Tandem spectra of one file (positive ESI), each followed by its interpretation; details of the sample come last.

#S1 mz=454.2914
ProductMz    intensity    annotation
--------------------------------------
57.0705      11           C4H9+
74.0971      100          C4H12N+
96.0812      7            C6H10N+
114.0917     69           C6H12NO+
182.1178     39           C10H16NO2+
210.1127     59           C11H16NO3+
227.1748     8
228.1598     24           C12H22NO3+
245.1856     10
454.2856     7
-> The ion is C23H40N3O6+. Another ion of the same compound would help confirm this. Retention 4.2 min.

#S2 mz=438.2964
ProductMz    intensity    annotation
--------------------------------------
74.0971      19           C4H12N+
98.0605      12           C5H8NO+
114.0917     65           C6H12NO+
152.1071     87           C9H14NO+
176.1071     27           C11H14NO+
193.1339     12           C11H17N2O+
194.1177     100          C11H16NO2+
227.1756     13           C12H23N2O2+
228.1596     43           C12H22NO3+
245.1861     13           C12H25N2O3+
-> Likely formula C23H39N3O5 ([M+H]+, ion C23H40N3O5+). Retention 4.1 min.

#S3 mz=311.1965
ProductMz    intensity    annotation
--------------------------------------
69.0706      6            C5H9+
84.0450      21           C4H6NO+
96.0449      22           C5H6NO+
114.0917     41           C6H12NO+
132.1020     9            C6H14NO2+
152.1071     73           C9H14NO+
162.0914     27           C10H12NO+
179.1181     17           C10H15N2O+
180.1020     100          C10H14NO2+
311.1980     6            C16H27N2O4+ precursor
-> The ion is C16H27N2O4+. Retention 4.1 min.

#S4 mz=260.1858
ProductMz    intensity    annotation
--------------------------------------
69.0705      26           C5H9+
73.0654      2
79.0547      2
96.0812      2
97.0652      7            C6H9O+
114.0917     100          C6H12NO+
129.0912     12           C7H13O2+
146.1176     39           C7H16NO2+
228.1595     12           C12H22NO3+ (loss of CH4O)
242.1750     8            C13H24NO3+ (loss of H2O)
-> The ion is C13H26NO4+. Retention 4.1 min.

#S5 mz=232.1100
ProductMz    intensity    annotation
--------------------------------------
69.0706      47           C5H9+
83.0495      4            C5H7O+
85.0653      5            C5H9O+
100.0763     7            C5H10NO+
105.0470     13           C5H10Cl+
122.0733     16           C5H13ClN+
168.1380     5            C10H18NO+ (loss of CHClO)
186.1054     6            C10H17ClN+ (loss of CH2O2)
204.1152     100          C10H19ClNO+ (loss of CO)
232.1078     14
-> The ion is C11H19ClNO2+. Retention 4.0 min.

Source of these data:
Source given for the study: environmental samples
MS platform: Q Exactive
Preparation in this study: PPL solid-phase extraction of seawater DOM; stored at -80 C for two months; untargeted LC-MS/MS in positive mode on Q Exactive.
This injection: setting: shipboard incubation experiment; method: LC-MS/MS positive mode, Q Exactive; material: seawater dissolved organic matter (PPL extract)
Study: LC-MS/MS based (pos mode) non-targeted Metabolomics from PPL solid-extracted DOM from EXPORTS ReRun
